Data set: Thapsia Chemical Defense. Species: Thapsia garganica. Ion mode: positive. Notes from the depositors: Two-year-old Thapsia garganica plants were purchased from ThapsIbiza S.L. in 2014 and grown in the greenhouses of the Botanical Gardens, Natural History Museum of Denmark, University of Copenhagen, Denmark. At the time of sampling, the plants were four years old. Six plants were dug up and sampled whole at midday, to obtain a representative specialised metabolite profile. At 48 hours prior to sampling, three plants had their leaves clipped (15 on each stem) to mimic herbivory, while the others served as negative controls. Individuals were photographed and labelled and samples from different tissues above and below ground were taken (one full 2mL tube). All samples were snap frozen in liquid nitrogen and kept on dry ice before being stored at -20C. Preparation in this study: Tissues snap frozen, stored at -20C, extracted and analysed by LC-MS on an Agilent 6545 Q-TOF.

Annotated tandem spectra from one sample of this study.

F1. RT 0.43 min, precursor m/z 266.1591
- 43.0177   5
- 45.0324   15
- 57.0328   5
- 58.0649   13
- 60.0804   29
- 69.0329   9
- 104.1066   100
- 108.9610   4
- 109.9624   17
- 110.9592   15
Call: C11H24NO6+; most likely C11H24NO6 as [M]+. No structure assigned. Class: Organooxygen compounds. Estimated probability 0.94.
Candidates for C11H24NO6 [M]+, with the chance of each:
C[N+](C)(C)CCOC1OC(CO)C(O)C(O)C1O: 0.49
C[N+](C)(C)CCOC1(CO)OC(CO)C(O)C1O (in silico): 0.05
not listed: 0.46
Annotated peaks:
104.1066 C5H14NO+
69.0329 C4H5O+
60.0804 C3H10N+
58.0649 C3H8N+
57.0328 C3H5O+
45.0324 C2H5O+
43.0177 C2H3O+

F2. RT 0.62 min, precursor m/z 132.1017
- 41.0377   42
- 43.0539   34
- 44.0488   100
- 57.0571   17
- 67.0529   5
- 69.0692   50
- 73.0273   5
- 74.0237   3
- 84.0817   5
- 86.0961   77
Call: Tentative: Isoleucine (C6H13NO2, [M+H]+), CCC(C)C(N)C(=O)O, or a close isomer. The spectrum does not separate it from Leucine (CC(C)CC(N)C(=O)O).
Annotated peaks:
86.0961 C5H12N+ loss of CH2O2
69.0692 C5H9+ loss of CH5NO2
44.0488 C2H6N+ loss of C4H8O2
41.0377 C3H5+ loss of C3H9NO2

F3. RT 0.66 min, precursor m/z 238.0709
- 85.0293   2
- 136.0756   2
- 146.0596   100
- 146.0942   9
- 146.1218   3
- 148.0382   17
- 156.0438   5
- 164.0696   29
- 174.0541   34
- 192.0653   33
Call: C11H12NO5+; most likely C11H11NO5 as [M+H]+. No structure assigned. Estimated probability 0.95.
Annotated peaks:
192.0653 C10H10NO3+ loss of CH2O2
174.0541 C10H8NO2+ loss of CH2O2 + H2O
164.0696 C9H10NO2+ loss of C2H2O3
156.0438 C10H6NO+ loss of CH6O4
148.0382 C8H6NO2+ loss of C3H6O3
146.0596 C9H8NO+ loss of C2H4O4

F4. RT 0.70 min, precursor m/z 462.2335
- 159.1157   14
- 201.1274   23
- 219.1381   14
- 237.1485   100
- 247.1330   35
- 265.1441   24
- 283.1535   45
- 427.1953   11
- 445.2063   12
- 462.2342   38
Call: C21H36NO10+; most likely C21H32O10 as [M+NH4]+. No structure assigned. Estimated probability 0.97.
Annotated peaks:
462.2342 C21H36NO10+ (precursor)
445.2063 C21H33O10+ loss of NH3
427.1953 C21H31O9+ loss of H2O + NH3
283.1535 C15H23O5+
265.1441 C15H21O4+
247.1330 C15H19O3+
237.1485 C14H21O3+
219.1381 C14H19O2+
201.1274 C14H17O+
159.1157 C12H15+

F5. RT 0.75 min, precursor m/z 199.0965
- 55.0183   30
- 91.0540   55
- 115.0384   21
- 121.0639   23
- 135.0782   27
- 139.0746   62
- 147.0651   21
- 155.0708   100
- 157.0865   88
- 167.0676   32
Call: The ion is C10H15O4+. Estimated probability 0.98.
Candidates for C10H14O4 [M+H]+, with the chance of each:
CC(=O)OC12C=CC(O)CC1OCC2: 0.22
methyl 1,4-dioxaspiro[4.5]dec-7-ene-8-carboxylate, COC(=O)C1=CCC2(CC1)OCCO2: 0.07
not listed: 0.71
Annotated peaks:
157.0865 C8H13O3+ loss of C2H2O
155.0708 C8H11O3+ loss of C2H4O
147.0651 C6H11O4+ loss of C4H4
139.0746 C8H11O2+ loss of C2H4O2
121.0639 C8H9O+ loss of C2H6O3
115.0384 C5H7O3+ loss of C5H8O
91.0540 C7H7+
55.0183 C3H3O+

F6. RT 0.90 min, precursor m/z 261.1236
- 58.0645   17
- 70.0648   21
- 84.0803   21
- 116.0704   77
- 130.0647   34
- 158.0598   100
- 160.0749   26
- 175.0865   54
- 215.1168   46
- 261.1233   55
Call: The ion is C14H17N2O3+. Estimated probability 0.91.
Annotated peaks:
261.1233 C14H17N2O3+ (precursor)
215.1168 C13H15N2O+ loss of CH2O2
175.0865 C10H11N2O+ loss of C4H6O2
160.0749 C10H10NO+
158.0598 C10H8NO+
130.0647 C9H8N+
116.0704 C5H10NO2+
84.0803 C5H10N+
70.0648 C4H8N+
58.0645 C3H8N+

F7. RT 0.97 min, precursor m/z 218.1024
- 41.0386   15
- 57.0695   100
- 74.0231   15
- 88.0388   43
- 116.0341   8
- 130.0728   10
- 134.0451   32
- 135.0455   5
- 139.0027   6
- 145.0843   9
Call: C9H16NO5+; most likely C9H15NO5 as [M+H]+. No structure assigned. Estimated probability 0.97.
Annotated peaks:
134.0451 C4H8NO4+ loss of C5H8O
116.0341 C4H6NO3+
88.0388 C3H6NO2+
74.0231 C2H4NO2+
57.0695 C4H9+
41.0386 C3H5+

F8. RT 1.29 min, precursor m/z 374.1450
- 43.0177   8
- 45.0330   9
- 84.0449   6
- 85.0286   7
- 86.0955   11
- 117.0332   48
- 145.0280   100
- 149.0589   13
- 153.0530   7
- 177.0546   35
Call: C16H24NO9+; most likely C16H20O9 as [M+NH4]+. No structure assigned. Estimated probability 0.96.
Annotated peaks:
177.0546 C10H9O3+
149.0589 C9H9O2+
145.0280 C9H5O2+
117.0332 C8H5O+
85.0286 C4H5O2+
45.0330 C2H5O+
43.0177 C2H3O+

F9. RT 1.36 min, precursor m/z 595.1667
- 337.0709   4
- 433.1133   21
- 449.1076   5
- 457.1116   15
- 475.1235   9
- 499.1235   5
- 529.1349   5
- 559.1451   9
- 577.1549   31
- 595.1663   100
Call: The ion is C27H31O15+. Estimated probability 0.99.
Annotated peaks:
595.1663 C27H31O15+ (precursor)
577.1549 C27H29O14+ loss of H2O
559.1451 C27H27O13+ loss of 2 H2O
529.1349 C26H25O12+ loss of CH6O3
499.1235 C25H23O11+ loss of C2H8O4
475.1235 C23H23O11+
457.1116 C23H21O10+
449.1076 C21H21O11+
433.1133 C21H21O10+
337.0709 C19H13O6+

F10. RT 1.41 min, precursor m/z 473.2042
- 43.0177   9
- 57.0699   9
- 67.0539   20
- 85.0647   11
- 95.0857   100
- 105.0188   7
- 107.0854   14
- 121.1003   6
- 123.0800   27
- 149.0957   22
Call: The ion is C22H33O11+. Estimated probability 0.98.
Annotated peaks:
149.0957 C10H13O+
123.0800 C8H11O+
121.1003 C9H13+
107.0854 C8H11+
105.0188 C3H5O4+
95.0857 C7H11+
85.0647 C5H9O+
67.0539 C5H7+
57.0699 C4H9+
43.0177 C2H3O+

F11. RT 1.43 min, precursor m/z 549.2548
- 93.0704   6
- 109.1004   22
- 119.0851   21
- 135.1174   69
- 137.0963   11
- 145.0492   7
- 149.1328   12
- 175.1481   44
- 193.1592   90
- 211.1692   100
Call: The ion is C25H41O13+. Estimated probability 1.00.
Annotated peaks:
211.1692 C13H23O2+
193.1592 C13H21O+
175.1481 C13H19+
149.1328 C11H17+
145.0492 C6H9O4+
137.0963 C9H13O+
135.1174 C10H15+
119.0851 C9H11+
109.1004 C8H13+
93.0704 C7H9+

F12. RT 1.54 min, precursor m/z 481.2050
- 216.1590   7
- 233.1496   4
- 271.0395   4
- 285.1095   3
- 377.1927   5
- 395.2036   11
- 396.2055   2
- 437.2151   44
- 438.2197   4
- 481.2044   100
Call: C22H34NaO10+; most likely C22H34O10 as [M+Na]+. No structure assigned. Estimated probability 0.90.
Annotated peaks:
481.2044 C22H34NaO10+ (precursor)
437.2151 C21H34NaO8+ loss of CO2
395.2036 C19H32NaO7+ loss of C3H2O3
377.1927 C19H30NaO6+
285.1095 C15H18NaO4+
233.1496 C13H22NaO2+

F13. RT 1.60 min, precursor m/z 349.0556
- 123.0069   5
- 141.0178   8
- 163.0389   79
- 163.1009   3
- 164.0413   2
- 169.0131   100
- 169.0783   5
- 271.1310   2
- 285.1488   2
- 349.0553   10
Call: The ion is C16H13O9+. Estimated probability 0.91.
Annotated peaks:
349.0553 C16H13O9+ (precursor)
169.0131 C7H5O5+
163.0389 C9H7O3+
141.0178 C6H5O4+

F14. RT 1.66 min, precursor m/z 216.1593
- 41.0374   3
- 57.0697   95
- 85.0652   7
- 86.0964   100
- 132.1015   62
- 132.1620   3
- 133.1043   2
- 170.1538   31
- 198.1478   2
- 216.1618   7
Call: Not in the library, but it fragments like Leu-C7:0 (CCCCCCC(=O)NC(CC(C)C)C(=O)O) offset by -28.0313 = -C2H4. 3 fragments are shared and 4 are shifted. Formula C11H21NO3, [M+H]+. Treat the relationship as a lead only.
Annotated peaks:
198.1478 C11H20NO2+ loss of H2O
170.1538 C10H20NO+ loss of CH2O2
132.1015 C6H14NO2+ loss of C5H8O
86.0964 C5H12N+
85.0652 C5H9O+
57.0697 C4H9+

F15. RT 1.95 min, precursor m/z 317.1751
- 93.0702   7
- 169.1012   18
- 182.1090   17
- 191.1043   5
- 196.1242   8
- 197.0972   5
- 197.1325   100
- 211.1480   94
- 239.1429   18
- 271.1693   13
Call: The ion is C19H25O4+. Estimated probability 1.00.
Annotated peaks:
271.1693 C18H23O2+ loss of CH2O2
239.1429 C17H19O+ loss of C2H6O3
211.1480 C16H19+
197.1325 C15H17+
182.1090 C14H14+•
169.1012 C13H13+
93.0702 C7H9+

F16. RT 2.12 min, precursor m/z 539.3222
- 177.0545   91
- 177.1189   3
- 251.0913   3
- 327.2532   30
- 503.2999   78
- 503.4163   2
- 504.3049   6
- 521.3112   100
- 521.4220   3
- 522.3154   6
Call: Level 4: C29H47O9+.
Annotated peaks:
521.3112 C29H45O8+ loss of H2O
503.2999 C29H43O7+ loss of 2 H2O
327.2532 C19H35O4+
177.0545 C10H9O3+

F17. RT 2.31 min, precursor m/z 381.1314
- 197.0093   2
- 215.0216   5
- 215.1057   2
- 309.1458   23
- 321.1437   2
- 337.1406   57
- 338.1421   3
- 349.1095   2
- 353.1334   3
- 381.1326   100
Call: The ion is C20H22NaO6+. Estimated probability 0.91.
Annotated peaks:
381.1326 C20H22NaO6+ (precursor)
353.1334 C19H22NaO5+ loss of CO
337.1406 C19H22NaO4+ loss of CO2
309.1458 C18H22NaO3+ loss of C2O3

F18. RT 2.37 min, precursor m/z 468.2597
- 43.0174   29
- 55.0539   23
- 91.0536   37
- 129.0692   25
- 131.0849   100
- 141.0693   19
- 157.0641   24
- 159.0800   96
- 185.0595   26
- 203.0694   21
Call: C24H38NO8+; most likely C24H34O8 as [M+NH4]+. No structure assigned. Estimated probability 0.83.
Annotated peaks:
203.0694 C12H11O3+
185.0595 C12H9O2+
159.0800 C11H11O+
157.0641 C11H9O+
141.0693 C11H9+
131.0849 C10H11+
129.0692 C10H9+
91.0536 C7H7+
55.0539 C4H7+
43.0174 C2H3O+

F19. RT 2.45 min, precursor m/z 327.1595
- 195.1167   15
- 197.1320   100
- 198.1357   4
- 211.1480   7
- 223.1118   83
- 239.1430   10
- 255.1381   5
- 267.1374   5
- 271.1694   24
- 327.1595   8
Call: Ion formula probably C20H23O4+. Estimated probability 0.87.
Annotated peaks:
327.1595 C20H23O4+ (precursor)
271.1694 C18H23O2+ loss of C2O2
267.1374 C18H19O2+ loss of C2H4O2
255.1381 C17H19O2+ loss of C3H4O2
239.1430 C17H19O+ loss of C3H4O3
223.1118 C16H15O+
211.1480 C16H19+
197.1320 C15H17+
195.1167 C15H15+

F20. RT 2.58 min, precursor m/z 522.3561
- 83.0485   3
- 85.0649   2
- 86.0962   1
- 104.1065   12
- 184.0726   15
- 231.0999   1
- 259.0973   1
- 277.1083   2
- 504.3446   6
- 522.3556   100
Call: LPC 18:1, C26H52NO7P, [M+H]+; lysophosphatidylcholine by its class-specific fragments. The chain is known only by its carbons and double bonds.
Annotated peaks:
522.3556 C26H53NO7P+ (precursor)
504.3446 C26H51NO6P+ loss of H2O
184.0726 C5H15NO4P+
104.1065 C5H14NO+
86.0962 C5H12N+
85.0649 C5H9O+
83.0485 C5H7O+

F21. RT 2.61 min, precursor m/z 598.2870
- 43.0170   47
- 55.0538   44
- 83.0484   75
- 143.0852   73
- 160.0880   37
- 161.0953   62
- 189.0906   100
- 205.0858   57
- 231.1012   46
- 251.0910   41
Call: C29H44NO12+; most likely C29H40O12 as [M+NH4]+. No structure assigned. Estimated probability 0.94.
Candidates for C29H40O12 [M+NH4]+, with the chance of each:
CC=C(C)C(=O)OC1C(C)=C2C(C1OC(C)=O)C(C)(OC(C)=O)CC(OC(=O)C(C)CC)C1(O)C2OC(=O)C1(C)O: 0.08
CC=C(C)C(=O)OC1C(C)=C2C(C1OC(=O)CCCC)C(C)(OC(C)=O)CC(OC(C)=O)C1(O)C2OC(=O)C1(C)O: 0.05
not listed: 0.87
Annotated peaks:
251.0910 C13H15O5+
231.1012 C14H15O3+
205.0858 C12H13O3+
189.0906 C12H13O2+
161.0953 C11H13O+
160.0880 C11H12O+•
143.0852 C11H11+
83.0484 C5H7O+
55.0538 C4H7+
43.0170 C2H3O+

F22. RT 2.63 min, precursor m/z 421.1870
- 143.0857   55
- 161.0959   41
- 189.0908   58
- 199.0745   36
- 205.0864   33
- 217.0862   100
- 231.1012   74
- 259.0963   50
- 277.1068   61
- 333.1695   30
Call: C22H29O8+; most likely C22H28O8 as [M+H]+. No structure assigned. Estimated probability 0.95.
Annotated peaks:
333.1695 C19H25O5+ loss of C3H4O3
277.1068 C15H17O5+
259.0963 C15H15O4+
231.1012 C14H15O3+
217.0862 C13H13O3+
205.0864 C12H13O3+
199.0745 C13H11O2+
189.0908 C12H13O2+
161.0959 C11H13O+
143.0857 C11H11+

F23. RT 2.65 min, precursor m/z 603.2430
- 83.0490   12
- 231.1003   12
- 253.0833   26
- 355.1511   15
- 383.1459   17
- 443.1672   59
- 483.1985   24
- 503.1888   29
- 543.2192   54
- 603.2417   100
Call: C29H40NaO12+; most likely C29H40O12 as [M+Na]+. No structure assigned. Estimated probability 0.99.
Candidates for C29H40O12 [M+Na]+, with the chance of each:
CC=C(C)C(=O)OC1C(C)=C2C(C1OC(=O)CCCC)C(C)(OC(C)=O)CC(OC(C)=O)C1(O)C2OC(=O)C1(C)O: 0.07
CC=C(C)C(=O)OC1C(C)=C2C(C1OC(C)=O)C(C)(OC(C)=O)CC(OC(=O)C(C)CC)C1(O)C2OC(=O)C1(C)O: 0.03
not listed: 0.90
Annotated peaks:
603.2417 C29H40NaO12+ (precursor)
543.2192 C27H36NaO10+ loss of C2H4O2
355.1511 C19H24NaO5+
253.0833 C14H14NaO3+
231.1003 C14H15O3+
83.0490 C5H7O+

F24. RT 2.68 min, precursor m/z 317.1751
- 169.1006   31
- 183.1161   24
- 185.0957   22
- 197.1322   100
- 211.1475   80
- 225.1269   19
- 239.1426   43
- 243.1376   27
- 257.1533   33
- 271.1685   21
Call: The ion is C19H25O4+. Estimated probability 1.00.
Annotated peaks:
271.1685 C18H23O2+ loss of CH2O2
257.1533 C17H21O2+ loss of C2H4O2
243.1376 C16H19O2+ loss of C3H6O2
239.1426 C17H19O+ loss of C2H6O3
225.1269 C16H17O+ loss of C3H8O3
211.1475 C16H19+
197.1322 C15H17+
185.0957 C13H13O+
183.1161 C14H15+
169.1006 C13H13+

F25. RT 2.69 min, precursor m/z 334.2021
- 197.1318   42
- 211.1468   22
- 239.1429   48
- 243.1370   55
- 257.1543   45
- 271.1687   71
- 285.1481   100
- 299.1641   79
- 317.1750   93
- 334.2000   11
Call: C19H28NO4+; most likely C19H24O4 as [M+NH4]+. No structure assigned. Estimated probability 0.98.
Candidates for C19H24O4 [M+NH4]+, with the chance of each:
C=CC1(C)C=C2C(CC(=O)OC)=CC3C(=O)OCC3(C)C2CC1: 0.24
Nagilactone f, CC(C)C1OC(=O)C=C2C1=CC1OC(=O)C3(C)CCCC2(C)C13: 0.09
not listed: 0.67
Annotated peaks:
334.2000 C19H28NO4+ (precursor)
317.1750 C19H25O4+ loss of NH3
299.1641 C19H23O3+ loss of H2O + NH3
285.1481 C18H21O3+ loss of CH7NO
271.1687 C18H23O2+ loss of CH5NO2
257.1543 C17H21O2+ loss of C2H7NO2
243.1370 C16H19O2+ loss of C3H9NO2
239.1429 C17H19O+ loss of C2H9NO3
211.1468 C16H19+
197.1318 C15H17+

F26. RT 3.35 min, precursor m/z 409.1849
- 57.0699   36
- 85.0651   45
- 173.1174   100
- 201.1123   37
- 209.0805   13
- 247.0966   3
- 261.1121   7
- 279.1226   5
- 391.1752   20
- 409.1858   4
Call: Ion formula probably C21H29O8+. Estimated probability 0.51.
Annotated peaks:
409.1858 C21H29O8+ (precursor)
391.1752 C21H27O7+ loss of H2O
279.1226 C15H19O5+
261.1121 C15H17O4+
209.0805 C11H13O4+
201.1123 C10H17O4+
173.1174 C9H17O3+
85.0651 C5H9O+
57.0699 C4H9+

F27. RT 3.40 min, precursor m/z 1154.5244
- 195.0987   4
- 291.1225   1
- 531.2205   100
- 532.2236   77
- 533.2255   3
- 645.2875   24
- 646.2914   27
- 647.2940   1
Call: Not annotated.

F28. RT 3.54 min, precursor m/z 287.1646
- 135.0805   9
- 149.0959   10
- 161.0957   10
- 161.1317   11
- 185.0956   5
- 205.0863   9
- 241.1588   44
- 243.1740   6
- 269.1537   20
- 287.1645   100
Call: C18H23O3+; most likely C18H22O3 as [M+H]+. No structure assigned. Estimated probability 0.82.
Candidates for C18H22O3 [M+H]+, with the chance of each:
CC12CC(c3ccoc3)OC(=O)C1CCC1CCCC=C12: 0.13
CC1(C)CCCC2(C)C1=CC1C(=O)OC(c3ccco3)C12: 0.05
not listed: 0.82
Annotated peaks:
287.1645 C18H23O3+ (precursor)
269.1537 C18H21O2+ loss of H2O
243.1740 C17H23O+ loss of CO2
241.1588 C17H21O+ loss of CH2O2
205.0863 C12H13O3+ loss of C6H10
185.0956 C13H13O+
161.1317 C12H17+
161.0957 C11H13O+
149.0959 C10H13O+
135.0805 C9H11O+

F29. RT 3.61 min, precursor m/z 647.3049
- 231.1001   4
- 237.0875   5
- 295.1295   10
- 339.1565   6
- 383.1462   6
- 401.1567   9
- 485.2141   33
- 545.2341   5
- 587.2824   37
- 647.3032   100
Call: C32H48NaO12+; most likely C32H48O12 as [M+Na]+. No structure assigned. Estimated probability 0.99.
Annotated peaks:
647.3032 C32H48NaO12+ (precursor)
587.2824 C30H44NaO10+ loss of C2H4O2
485.2141 C25H34NaO8+
383.1462 C20H24NaO6+
295.1295 C17H20NaO3+
237.0875 C14H14NaO2+
231.1001 C14H15O3+

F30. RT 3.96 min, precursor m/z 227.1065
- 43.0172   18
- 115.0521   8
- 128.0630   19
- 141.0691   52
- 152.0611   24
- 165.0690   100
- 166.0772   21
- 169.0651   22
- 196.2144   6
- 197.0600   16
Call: The ion is C15H15O2+. Estimated probability 1.00.
Annotated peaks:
197.0600 C13H9O2+ loss of C2H6
169.0651 C12H9O+ loss of C3H6O
166.0772 C13H10+•
165.0690 C13H9+ loss of C2H6O2
152.0611 C12H8+•
141.0691 C11H9+ loss of C4H6O2
43.0172 C2H3O+

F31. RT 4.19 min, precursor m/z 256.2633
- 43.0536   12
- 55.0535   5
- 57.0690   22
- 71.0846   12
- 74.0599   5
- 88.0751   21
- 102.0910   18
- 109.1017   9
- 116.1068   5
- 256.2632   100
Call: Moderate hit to Palmitamide, CCCCCCCCCCCCCCCC(N)=O; C16H33NO as [M+H]+. The formula is firmer than the structure. Branching and double-bond position are not determined by this spectrum.
Annotated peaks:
256.2632 C16H34NO+ (precursor)
116.1068 C6H14NO+
109.1017 C8H13+
102.0910 C5H12NO+
88.0751 C4H10NO+
74.0599 C3H8NO+
71.0846 C5H11+
57.0690 C4H9+
55.0535 C4H7+

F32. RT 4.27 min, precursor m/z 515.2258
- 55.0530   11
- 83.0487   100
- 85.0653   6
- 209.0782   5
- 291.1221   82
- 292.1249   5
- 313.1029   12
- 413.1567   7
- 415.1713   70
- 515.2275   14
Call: C26H36NaO9+; most likely C26H36O9 as [M+Na]+. No structure assigned. Class: Benzodioxoles. Estimated probability 0.93.
Candidates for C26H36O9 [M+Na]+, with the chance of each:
CC=C(C)C(=O)OC(c1cc(OC)c2c(c1)OCO2)C(C)OC(=O)C(C)C(C)OC(=O)CC(C)C (in silico): 0.11
not listed: 0.89
Annotated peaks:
515.2275 C26H36NaO9+ (precursor)
415.1713 C21H28NaO7+
313.1029 C16H18NaO5+
291.1221 C16H19O5+
209.0782 C9H14NaO4+
85.0653 C5H9O+
83.0487 C5H7O+

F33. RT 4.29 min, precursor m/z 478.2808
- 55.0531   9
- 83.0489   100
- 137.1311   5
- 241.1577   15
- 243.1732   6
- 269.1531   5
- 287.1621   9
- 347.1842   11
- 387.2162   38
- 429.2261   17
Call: C26H40NO7+; most likely C26H36O7 as [M+NH4]+. No structure assigned. Estimated probability 0.95.
Annotated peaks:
429.2261 C25H33O6+ loss of CH7NO
387.2162 C23H31O5+ loss of C3H9NO2
347.1842 C20H27O5+
287.1621 C18H23O3+
269.1531 C18H21O2+
243.1732 C17H23O+
241.1577 C17H21O+
83.0489 C5H7O+

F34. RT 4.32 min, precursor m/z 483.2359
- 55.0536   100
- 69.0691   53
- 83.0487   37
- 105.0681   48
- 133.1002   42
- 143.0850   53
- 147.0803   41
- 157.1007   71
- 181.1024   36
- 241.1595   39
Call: C26H36NaO7+; most likely C26H36O7 as [M+Na]+. No structure assigned. This ion alone may not settle the call. Estimated probability 0.91.
Annotated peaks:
241.1595 C17H21O+
157.1007 C12H13+
147.0803 C10H11O+
143.0850 C11H11+
133.1002 C10H13+
83.0487 C5H7O+
69.0691 C5H9+
55.0536 C4H7+

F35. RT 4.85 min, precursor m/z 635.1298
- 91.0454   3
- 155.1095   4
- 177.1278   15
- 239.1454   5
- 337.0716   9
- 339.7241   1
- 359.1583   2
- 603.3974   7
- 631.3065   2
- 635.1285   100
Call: Not annotated.

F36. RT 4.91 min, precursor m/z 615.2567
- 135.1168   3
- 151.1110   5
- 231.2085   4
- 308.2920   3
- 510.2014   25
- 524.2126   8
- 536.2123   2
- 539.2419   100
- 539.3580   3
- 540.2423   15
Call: Not annotated.

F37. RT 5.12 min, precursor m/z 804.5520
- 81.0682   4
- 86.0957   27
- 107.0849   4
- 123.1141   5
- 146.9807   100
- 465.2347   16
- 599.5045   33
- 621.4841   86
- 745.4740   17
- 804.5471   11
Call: C44H80NNaO8P+; most likely C44H80NO8P as [M+Na]+. No structure assigned. Estimated probability 0.91.
Annotated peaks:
804.5471 C44H80NNaO8P+ (precursor)
745.4740 C41H71NaO8P+ loss of C3H9N
146.9807 C2H5NaO4P+
107.0849 C8H11+
86.0957 C5H12N+

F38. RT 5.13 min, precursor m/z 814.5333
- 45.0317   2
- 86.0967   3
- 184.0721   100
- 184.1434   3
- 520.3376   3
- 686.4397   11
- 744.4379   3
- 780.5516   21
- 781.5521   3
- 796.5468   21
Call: Formula only (level 4): ion C47H77NO8P+; adduct uncertain.
Annotated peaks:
184.0721 C5H15NO4P+
